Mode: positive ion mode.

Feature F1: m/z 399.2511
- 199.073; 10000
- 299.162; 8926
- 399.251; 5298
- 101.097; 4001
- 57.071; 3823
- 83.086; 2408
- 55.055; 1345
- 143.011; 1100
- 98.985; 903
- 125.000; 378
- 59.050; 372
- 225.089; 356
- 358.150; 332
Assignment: C18H39O7P, seen as [M+H]+. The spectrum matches Tri(butoxyethyl)phosphate, C(C)CCOCCOP(=O)(OCCOCCCC)OCCOCCCC (MSI level 2). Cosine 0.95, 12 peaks. It comes off at 1795 s.
Assigned peaks: m/z 55.055 C4H7+; m/z 57.071 C4H9+; m/z 59.050 C3H7O+; m/z 83.086 C6H11+; m/z 98.985 H4O4P+; m/z 101.097 C6H13O+; m/z 125.000 C2H6O4P+; m/z 143.011 C2H8O5P+; m/z 199.073 C6H16O5P+; m/z 225.089 C8H18O5P+ (C10H22O2 lost); m/z 299.162 C12H28O6P+ (C6H12O lost); m/z 399.251 C18H40O7P+ precursor

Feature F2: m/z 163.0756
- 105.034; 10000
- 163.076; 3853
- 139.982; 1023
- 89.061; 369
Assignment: Likely formula C10H10O2 ([M+H]+, ion C10H11O2+). It comes off at 1806 s.
Assigned peaks: m/z 105.034 C7H5O+ (C3H6O lost); m/z 163.076 C10H11O2+ precursor
Candidates for C10H10O2 [M+H]+, with the chance of each: Allyl benzoate, C=CCOC(=O)c1ccccc1 33%; 1-hexa-1,3,5-triynoxybutan-2-ol, C#CC#CC#COCC(O)CC 10%; Benzoylacetone, CC(=O)CC(=O)c1ccccc1 6%; something else 51%

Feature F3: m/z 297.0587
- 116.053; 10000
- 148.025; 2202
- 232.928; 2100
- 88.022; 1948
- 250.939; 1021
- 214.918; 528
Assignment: [M+H]+ of Disulfiram (C10H20N2S4); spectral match. CCN(CC)C(=S)SSC(=S)N(CC)CC. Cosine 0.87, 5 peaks. It comes off at 1808 s.

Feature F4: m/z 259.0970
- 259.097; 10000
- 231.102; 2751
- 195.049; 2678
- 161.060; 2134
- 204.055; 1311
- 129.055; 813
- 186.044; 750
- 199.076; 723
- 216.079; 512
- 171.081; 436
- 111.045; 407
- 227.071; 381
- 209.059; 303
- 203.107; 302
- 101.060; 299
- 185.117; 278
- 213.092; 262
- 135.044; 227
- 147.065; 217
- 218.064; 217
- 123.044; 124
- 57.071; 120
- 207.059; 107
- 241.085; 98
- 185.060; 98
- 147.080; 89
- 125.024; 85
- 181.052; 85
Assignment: [M+H]+ of C15H14O4: Yangonin, COc1ccc(C=Cc2cc(OC)cc(=O)o2)cc1, or an isomer much like it. It comes off at 1793 s.
Assigned peaks: m/z 57.071 C4H9+; m/z 101.060 C5H9O2+ (C10H6O2 lost); m/z 111.045 C6H7O2+ (C9H8O2 lost); m/z 123.044 C7H7O2+ (C8H8O2 lost); m/z 129.055 C6H9O3+ (C9H6O lost); m/z 135.044 C8H7O2+ (C7H8O2 lost); m/z 161.060 C10H9O2+ (C5H6O2 lost); m/z 171.081 C12H11O+ (C3H4O3 lost); m/z 199.076 C13H11O2+ (C2H4O2 lost); m/z 203.107 C13H15O2+ (C2O2 lost); m/z 209.059 C14H9O2+ (CH6O2 lost); m/z 213.092 C14H13O2+ (CH2O2 lost); m/z 216.079 C13H12O3+•; m/z 227.071 C14H11O3+ (CH4O lost); m/z 231.102 C14H15O3+ (CO lost); m/z 259.097 C15H15O4+ precursor
Candidates for C15H14O4 [M+H]+, with the chance of each: Yangonin, COc1ccc(C=Cc2cc(OC)cc(=O)o2)cc1 46%; something else 54%

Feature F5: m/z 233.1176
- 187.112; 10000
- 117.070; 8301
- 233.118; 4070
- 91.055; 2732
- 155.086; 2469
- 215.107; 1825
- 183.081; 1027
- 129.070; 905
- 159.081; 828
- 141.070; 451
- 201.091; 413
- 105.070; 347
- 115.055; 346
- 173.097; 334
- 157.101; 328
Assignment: [M+H]+ of Dihydrokavain (C14H16O3); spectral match. COC1=CC(=O)OC(CCc2ccccc2)C1. It comes off at 1809 s.
Assigned peaks: m/z 91.055 C7H7+ benzyl/tropylium; m/z 105.070 C8H9+ (C6H8O3 lost); m/z 115.055 C9H7+ (C5H10O3 lost); m/z 117.070 C9H9+ (C5H8O3 lost); m/z 129.070 C10H9+ (C4H8O3 lost); m/z 141.070 C11H9+ (C3H8O3 lost); m/z 155.086 C12H11+ (C2H6O3 lost); m/z 157.101 C12H13+ (C2H4O3 lost); m/z 159.081 C11H11O+ (C3H6O2 lost); m/z 173.097 C12H13O+ (C2H4O2 lost); m/z 183.081 C13H11O+ (CH6O2 lost); m/z 187.112 C13H15O+ (CH2O2 lost); m/z 201.091 C13H13O2+ (CH4O lost); m/z 215.107 C14H15O2+ (H2O lost); m/z 233.118 C14H17O3+ precursor

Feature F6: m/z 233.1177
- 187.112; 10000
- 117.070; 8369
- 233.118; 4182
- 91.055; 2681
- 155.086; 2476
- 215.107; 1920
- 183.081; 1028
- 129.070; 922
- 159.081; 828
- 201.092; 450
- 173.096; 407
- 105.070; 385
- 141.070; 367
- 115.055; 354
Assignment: Dihydrokavain, C14H16O3, [M+H]+, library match (level 2). SMILES COC1=CC(=O)OC(CCc2ccccc2)C1. It comes off at 1792 s.
Assigned peaks: m/z 91.055 C7H7+ benzyl/tropylium; m/z 105.070 C8H9+ (C6H8O3 lost); m/z 115.055 C9H7+ (C5H10O3 lost); m/z 117.070 C9H9+ (C5H8O3 lost); m/z 129.070 C10H9+ (C4H8O3 lost); m/z 141.070 C11H9+ (C3H8O3 lost); m/z 155.086 C12H11+ (C2H6O3 lost); m/z 159.081 C11H11O+ (C3H6O2 lost); m/z 173.096 C12H13O+ (C2H4O2 lost); m/z 183.081 C13H11O+ (CH6O2 lost); m/z 187.112 C13H15O+ (CH2O2 lost); m/z 201.092 C13H13O2+ (CH4O lost); m/z 215.107 C14H15O2+ (H2O lost); m/z 233.118 C14H17O3+ precursor

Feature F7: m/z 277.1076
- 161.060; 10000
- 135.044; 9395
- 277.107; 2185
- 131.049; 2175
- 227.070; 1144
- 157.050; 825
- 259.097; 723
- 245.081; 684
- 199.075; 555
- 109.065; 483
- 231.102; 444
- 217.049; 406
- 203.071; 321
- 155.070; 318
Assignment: [M+H]+ of 7,8-dihydromethysticin (C15H16O5); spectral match. COC1=CC(=O)OC(CCc2ccc3c(c2)OCO3)C1. It comes off at 1813 s.
Assigned peaks: m/z 109.065 C7H9O+ (C8H8O4 lost); m/z 131.049 C9H7O+ (C6H10O4 lost); m/z 135.044 C8H7O2+ methylenedioxybenzyl or methoxybenzoyl; m/z 155.070 C8H11O3+ (C7H6O2 lost); m/z 161.060 C10H9O2+ (C5H8O3 lost); m/z 199.075 C13H11O2+ (C2H6O3 lost); m/z 203.071 C12H11O3+ (C3H6O2 lost); m/z 217.049 C12H9O4+ (C3H8O lost); m/z 227.070 C14H11O3+ (CH6O2 lost); m/z 231.102 C14H15O3+ (CH2O2 lost); m/z 245.081 C14H13O4+ (CH4O lost); m/z 259.097 C15H15O4+ (H2O lost); m/z 277.107 C15H17O5+ precursor

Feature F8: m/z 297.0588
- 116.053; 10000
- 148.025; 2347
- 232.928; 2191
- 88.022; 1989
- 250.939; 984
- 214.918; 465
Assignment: [M+H]+, C10H20N2S4, CCN(CC)C(=S)SSC(=S)N(CC)CC, Disulfiram [level 2]. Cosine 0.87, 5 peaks. It comes off at 1791 s.

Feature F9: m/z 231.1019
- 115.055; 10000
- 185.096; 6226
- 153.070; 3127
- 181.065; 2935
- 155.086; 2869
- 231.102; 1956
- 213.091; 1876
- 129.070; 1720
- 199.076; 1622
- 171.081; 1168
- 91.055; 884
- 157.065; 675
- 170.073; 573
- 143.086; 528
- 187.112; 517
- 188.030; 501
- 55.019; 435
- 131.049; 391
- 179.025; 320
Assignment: [M+H]+ of Kawain (C14H14O3); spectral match. COC1=CC(=O)OC(C=Cc2ccccc2)C1. It comes off at 1797 s.
Assigned peaks: m/z 55.019 C3H3O+ (C11H12O2 lost); m/z 91.055 C7H7+ benzyl/tropylium; m/z 115.055 C9H7+ (C5H8O3 lost); m/z 129.070 C10H9+ (C4H6O3 lost); m/z 131.049 C9H7O+ (C5H8O2 lost); m/z 143.086 C11H11+ (C3H4O3 lost); m/z 153.070 C12H9+ (C2H6O3 lost); m/z 155.086 C12H11+ (C2H4O3 lost); m/z 157.065 C11H9O+ (C3H6O2 lost); m/z 171.081 C12H11O+ (C2H4O2 lost); m/z 181.065 C13H9O+ (CH6O2 lost); m/z 185.096 C13H13O+ (CH2O2 lost); m/z 187.112 C13H15O+ (CO2 lost); m/z 199.076 C13H11O2+ (CH4O lost); m/z 213.091 C14H13O2+ (H2O lost); m/z 231.102 C14H15O3+ precursor

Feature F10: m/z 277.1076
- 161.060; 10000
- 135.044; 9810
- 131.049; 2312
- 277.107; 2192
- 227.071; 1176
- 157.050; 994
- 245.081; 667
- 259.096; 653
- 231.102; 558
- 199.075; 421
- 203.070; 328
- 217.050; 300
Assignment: Neutral formula C15H16O5 ([M+H]+); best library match 7,8-dihydromethysticin, SMILES COC1=CC(=O)OC(CCc2ccc3c(c2)OCO3)C1. It comes off at 1802 s.
Assigned peaks: m/z 131.049 C9H7O+ (C6H10O4 lost); m/z 135.044 C8H7O2+ methylenedioxybenzyl or methoxybenzoyl; m/z 161.060 C10H9O2+ (C5H8O3 lost); m/z 199.075 C13H11O2+ (C2H6O3 lost); m/z 203.070 C12H11O3+ (C3H6O2 lost); m/z 217.050 C12H9O4+ (C3H8O lost); m/z 227.071 C14H11O3+ (CH6O2 lost); m/z 231.102 C14H15O3+ (CH2O2 lost); m/z 245.081 C14H13O4+ (CH4O lost); m/z 259.096 C15H15O4+ (H2O lost); m/z 277.107 C15H17O5+ precursor

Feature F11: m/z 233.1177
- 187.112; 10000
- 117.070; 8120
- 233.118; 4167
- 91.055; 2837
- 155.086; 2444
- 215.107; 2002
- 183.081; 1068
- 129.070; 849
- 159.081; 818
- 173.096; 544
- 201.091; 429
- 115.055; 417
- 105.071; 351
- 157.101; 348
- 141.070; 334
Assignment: [M+H]+, C14H16O3, COC1=CC(=O)OC(CCc2ccccc2)C1, Dihydrokavain [level 2]. It comes off at 1803 s.
Assigned peaks: m/z 91.055 C7H7+ benzyl/tropylium; m/z 105.071 C8H9+ (C6H8O3 lost); m/z 115.055 C9H7+ (C5H10O3 lost); m/z 117.070 C9H9+ (C5H8O3 lost); m/z 129.070 C10H9+ (C4H8O3 lost); m/z 141.070 C11H9+ (C3H8O3 lost); m/z 155.086 C12H11+ (C2H6O3 lost); m/z 157.101 C12H13+ (C2H4O3 lost); m/z 159.081 C11H11O+ (C3H6O2 lost); m/z 173.096 C12H13O+ (C2H4O2 lost); m/z 183.081 C13H11O+ (CH6O2 lost); m/z 187.112 C13H15O+ (CH2O2 lost); m/z 201.091 C13H13O2+ (CH4O lost); m/z 215.107 C14H15O2+ (H2O lost); m/z 233.118 C14H17O3+ precursor

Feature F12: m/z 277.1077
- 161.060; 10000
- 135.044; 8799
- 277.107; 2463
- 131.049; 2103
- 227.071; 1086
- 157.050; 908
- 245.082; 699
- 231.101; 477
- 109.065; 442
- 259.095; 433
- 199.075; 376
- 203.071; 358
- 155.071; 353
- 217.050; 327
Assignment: Neutral formula C15H16O5 ([M+H]+); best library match 7,8-dihydromethysticin, SMILES c1cc2c(cc1CCC1CC(OC)=CC(=O)O1)OCO2. It comes off at 1808 s.
Assigned peaks: m/z 109.065 C7H9O+ (C8H8O4 lost); m/z 131.049 C9H7O+ (C6H10O4 lost); m/z 135.044 C8H7O2+ methylenedioxybenzyl or methoxybenzoyl; m/z 155.071 C8H11O3+ (C7H6O2 lost); m/z 161.060 C10H9O2+ (C5H8O3 lost); m/z 199.075 C13H11O2+ (C2H6O3 lost); m/z 203.071 C12H11O3+ (C3H6O2 lost); m/z 217.050 C12H9O4+ (C3H8O lost); m/z 227.071 C14H11O3+ (CH6O2 lost); m/z 245.082 C14H13O4+ (CH4O lost); m/z 277.107 C15H17O5+ precursor

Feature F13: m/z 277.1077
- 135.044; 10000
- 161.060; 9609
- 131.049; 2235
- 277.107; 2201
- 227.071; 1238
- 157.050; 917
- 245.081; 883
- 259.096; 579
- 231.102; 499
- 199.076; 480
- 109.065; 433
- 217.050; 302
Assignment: 7,8-dihydromethysticin, C15H16O5, [M+H]+, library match (level 2). SMILES COC1=CC(=O)OC(CCc2ccc3c(c2)OCO3)C1. It comes off at 1796 s.
Assigned peaks: m/z 109.065 C7H9O+ (C8H8O4 lost); m/z 131.049 C9H7O+ (C6H10O4 lost); m/z 135.044 C8H7O2+ methylenedioxybenzyl or methoxybenzoyl; m/z 161.060 C10H9O2+ (C5H8O3 lost); m/z 199.076 C13H11O2+ (C2H6O3 lost); m/z 217.050 C12H9O4+ (C3H8O lost); m/z 227.071 C14H11O3+ (CH6O2 lost); m/z 231.102 C14H15O3+ (CH2O2 lost); m/z 245.081 C14H13O4+ (CH4O lost); m/z 259.096 C15H15O4+ (H2O lost); m/z 277.107 C15H17O5+ precursor

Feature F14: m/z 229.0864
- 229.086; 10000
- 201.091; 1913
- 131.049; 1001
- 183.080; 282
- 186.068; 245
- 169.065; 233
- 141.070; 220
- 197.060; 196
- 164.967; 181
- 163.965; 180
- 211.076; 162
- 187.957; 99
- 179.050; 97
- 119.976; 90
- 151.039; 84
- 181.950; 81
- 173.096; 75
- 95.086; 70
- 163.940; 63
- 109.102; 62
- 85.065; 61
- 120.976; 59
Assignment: Level 3: C14H12O3 | [M+H]+ | Desmethoxyyangonin or isomer | COc1cc(C=Cc2ccccc2)oc(=O)c1. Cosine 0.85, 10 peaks. It comes off at 1799 s.
Assigned peaks: m/z 131.049 C9H7O+ (C5H6O2 lost); m/z 141.070 C11H9+ (C3H4O3 lost); m/z 169.065 C12H9O+ (C2H4O2 lost); m/z 173.096 C12H13O+ (C2O2 lost); m/z 179.050 C13H7O+ (CH6O2 lost); m/z 183.080 C13H11O+ (CH2O2 lost); m/z 186.068 C12H10O2+•; m/z 197.060 C13H9O2+ (CH4O lost); m/z 201.091 C13H13O2+ (CO lost); m/z 211.076 C14H11O2+ (H2O lost); m/z 229.086 C14H13O3+ precursor

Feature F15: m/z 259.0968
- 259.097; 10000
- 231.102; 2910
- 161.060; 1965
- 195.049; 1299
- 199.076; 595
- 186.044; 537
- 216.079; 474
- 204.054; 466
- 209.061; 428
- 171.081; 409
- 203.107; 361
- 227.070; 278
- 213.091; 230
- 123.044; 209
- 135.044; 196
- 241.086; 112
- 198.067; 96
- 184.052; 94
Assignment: [M+H]+ of C15H14O4: Yangonin, COc1ccc(C=Cc2cc(OC)cc(=O)o2)cc1, or an isomer much like it. It comes off at 1798 s.
Assigned peaks: m/z 123.044 C7H7O2+ (C8H8O2 lost); m/z 135.044 C8H7O2+ (C7H8O2 lost); m/z 161.060 C10H9O2+ (C5H6O2 lost); m/z 171.081 C12H11O+ (C3H4O3 lost); m/z 199.076 C13H11O2+ (C2H4O2 lost); m/z 203.107 C13H15O2+ (C2O2 lost); m/z 209.061 C14H9O2+ (CH6O2 lost); m/z 213.091 C14H13O2+ (CH2O2 lost); m/z 216.079 C13H12O3+•; m/z 227.070 C14H11O3+ (CH4O lost); m/z 231.102 C14H15O3+ (CO lost); m/z 259.097 C15H15O4+ precursor
Candidates for C15H14O4 [M+H]+, with the chance of each: Yangonin, COc1ccc(C=Cc2cc(OC)cc(=O)o2)cc1 46%; something else 54%

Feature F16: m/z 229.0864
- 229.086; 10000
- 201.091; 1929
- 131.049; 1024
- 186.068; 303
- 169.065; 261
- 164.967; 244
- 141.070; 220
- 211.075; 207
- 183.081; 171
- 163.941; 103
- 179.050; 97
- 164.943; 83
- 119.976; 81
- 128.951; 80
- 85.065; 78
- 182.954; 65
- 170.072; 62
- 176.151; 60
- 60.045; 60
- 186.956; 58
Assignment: [M+H]+ of C14H12O3. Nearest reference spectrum Desmethoxyyangonin, COc1cc(C=Cc2ccccc2)oc(=O)c1; the fit is partial, so an isomer is as likely. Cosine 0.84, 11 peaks. It comes off at 1791 s.
Assigned peaks: m/z 131.049 C9H7O+ (C5H6O2 lost); m/z 141.070 C11H9+ (C3H4O3 lost); m/z 169.065 C12H9O+ (C2H4O2 lost); m/z 179.050 C13H7O+ (CH6O2 lost); m/z 183.081 C13H11O+ (CH2O2 lost); m/z 186.068 C12H10O2+•; m/z 201.091 C13H13O2+ (CO lost); m/z 211.075 C14H11O2+ (H2O lost); m/z 229.086 C14H13O3+ precursor

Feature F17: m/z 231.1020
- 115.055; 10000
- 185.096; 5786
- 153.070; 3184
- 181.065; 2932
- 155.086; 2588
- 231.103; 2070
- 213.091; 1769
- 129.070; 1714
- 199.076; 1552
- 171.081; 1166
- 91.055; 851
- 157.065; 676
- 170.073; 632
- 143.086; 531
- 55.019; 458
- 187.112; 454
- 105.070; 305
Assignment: [M+H]+, C14H14O3, COC1=CC(=O)OC(C=Cc2ccccc2)C1, Kawain [level 2] May be an in-source fragment of F15. It comes off at 1802 s.
Assigned peaks: m/z 55.019 C3H3O+ (C11H12O2 lost); m/z 91.055 C7H7+ benzyl/tropylium; m/z 115.055 C9H7+ (C5H8O3 lost); m/z 129.070 C10H9+ (C4H6O3 lost); m/z 143.086 C11H11+ (C3H4O3 lost); m/z 153.070 C12H9+ (C2H6O3 lost); m/z 155.086 C12H11+ (C2H4O3 lost); m/z 157.065 C11H9O+ (C3H6O2 lost); m/z 171.081 C12H11O+ (C2H4O2 lost); m/z 181.065 C13H9O+ (CH6O2 lost); m/z 185.096 C13H13O+ (CH2O2 lost); m/z 187.112 C13H15O+ (CO2 lost); m/z 199.076 C13H11O2+ (CH4O lost); m/z 213.091 C14H13O2+ (H2O lost); m/z 231.103 C14H15O3+ precursor

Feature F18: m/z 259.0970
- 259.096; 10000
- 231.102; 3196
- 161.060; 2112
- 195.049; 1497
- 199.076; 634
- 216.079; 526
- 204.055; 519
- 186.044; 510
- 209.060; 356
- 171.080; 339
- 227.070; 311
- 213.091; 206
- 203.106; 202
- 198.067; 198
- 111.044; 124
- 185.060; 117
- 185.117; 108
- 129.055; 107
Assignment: [M+H]+ of C15H14O4: Yangonin, COc1ccc(C=Cc2cc(OC)cc(=O)o2)cc1, or an isomer much like it. It comes off at 1804 s.
Assigned peaks: m/z 161.060 C10H9O2+ (C5H6O2 lost); m/z 171.080 C12H11O+ (C3H4O3 lost); m/z 199.076 C13H11O2+ (C2H4O2 lost); m/z 203.106 C13H15O2+ (C2O2 lost); m/z 209.060 C14H9O2+ (CH6O2 lost); m/z 213.091 C14H13O2+ (CH2O2 lost); m/z 216.079 C13H12O3+•; m/z 227.070 C14H11O3+ (CH4O lost); m/z 231.102 C14H15O3+ (CO lost); m/z 259.096 C15H15O4+ precursor
Candidates for C15H14O4 [M+H]+, with the chance of each: Yangonin, COc1ccc(C=Cc2cc(OC)cc(=O)o2)cc1 46%; something else 54%

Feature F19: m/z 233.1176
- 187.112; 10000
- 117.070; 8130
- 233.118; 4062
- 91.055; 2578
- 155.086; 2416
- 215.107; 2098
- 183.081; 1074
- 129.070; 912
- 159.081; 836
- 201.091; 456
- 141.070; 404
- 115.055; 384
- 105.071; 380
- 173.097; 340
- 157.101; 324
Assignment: [M+H]+ of Dihydrokavain (C14H16O3); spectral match. COC1=CC(=O)OC(CCc2ccccc2)C1. It comes off at 1798 s.
Assigned peaks: m/z 91.055 C7H7+ benzyl/tropylium; m/z 105.071 C8H9+ (C6H8O3 lost); m/z 115.055 C9H7+ (C5H10O3 lost); m/z 117.070 C9H9+ (C5H8O3 lost); m/z 129.070 C10H9+ (C4H8O3 lost); m/z 141.070 C11H9+ (C3H8O3 lost); m/z 155.086 C12H11+ (C2H6O3 lost); m/z 157.101 C12H13+ (C2H4O3 lost); m/z 159.081 C11H11O+ (C3H6O2 lost); m/z 173.097 C12H13O+ (C2H4O2 lost); m/z 183.081 C13H11O+ (CH6O2 lost); m/z 187.112 C13H15O+ (CH2O2 lost); m/z 201.091 C13H13O2+ (CH4O lost); m/z 215.107 C14H15O2+ (H2O lost); m/z 233.118 C14H17O3+ precursor

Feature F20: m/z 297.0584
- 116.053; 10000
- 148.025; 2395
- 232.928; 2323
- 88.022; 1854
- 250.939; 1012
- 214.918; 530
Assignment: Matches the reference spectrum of Disulfiram. Formula C10H20N2S4, ion [M+H]+, structure C(C)N(CC)C(=S)SSC(=S)N(CC)CC. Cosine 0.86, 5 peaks. It comes off at 1796 s.

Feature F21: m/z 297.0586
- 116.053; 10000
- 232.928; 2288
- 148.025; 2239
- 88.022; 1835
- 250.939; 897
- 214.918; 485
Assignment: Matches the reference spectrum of Disulfiram. Formula C10H20N2S4, ion [M+H]+, structure CCN(CC)C(=S)SSC(=S)N(CC)CC. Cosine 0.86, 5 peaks. It comes off at 1802 s.

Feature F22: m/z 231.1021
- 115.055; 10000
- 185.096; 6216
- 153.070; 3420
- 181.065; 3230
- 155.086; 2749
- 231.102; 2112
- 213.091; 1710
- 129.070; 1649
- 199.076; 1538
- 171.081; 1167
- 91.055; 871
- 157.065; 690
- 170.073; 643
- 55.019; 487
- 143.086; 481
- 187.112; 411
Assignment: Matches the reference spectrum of Kawain. Formula C14H14O3, ion [M+H]+, structure COC1=CC(=O)OC(C=Cc2ccccc2)C1. Co-elutes with F18, which gives this ion as a fragment: possibly formed in the source. It comes off at 1808 s.
Assigned peaks: m/z 55.019 C3H3O+ (C11H12O2 lost); m/z 91.055 C7H7+ benzyl/tropylium; m/z 115.055 C9H7+ (C5H8O3 lost); m/z 129.070 C10H9+ (C4H6O3 lost); m/z 143.086 C11H11+ (C3H4O3 lost); m/z 153.070 C12H9+ (C2H6O3 lost); m/z 155.086 C12H11+ (C2H4O3 lost); m/z 157.065 C11H9O+ (C3H6O2 lost); m/z 171.081 C12H11O+ (C2H4O2 lost); m/z 181.065 C13H9O+ (CH6O2 lost); m/z 185.096 C13H13O+ (CH2O2 lost); m/z 187.112 C13H15O+ (CO2 lost); m/z 199.076 C13H11O2+ (CH4O lost); m/z 213.091 C14H13O2+ (H2O lost); m/z 231.102 C14H15O3+ precursor

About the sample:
Organism or sample type: Piper methysticum
MS platform: Q Exactive
This injection: strain: Honokane; material: stem
Project: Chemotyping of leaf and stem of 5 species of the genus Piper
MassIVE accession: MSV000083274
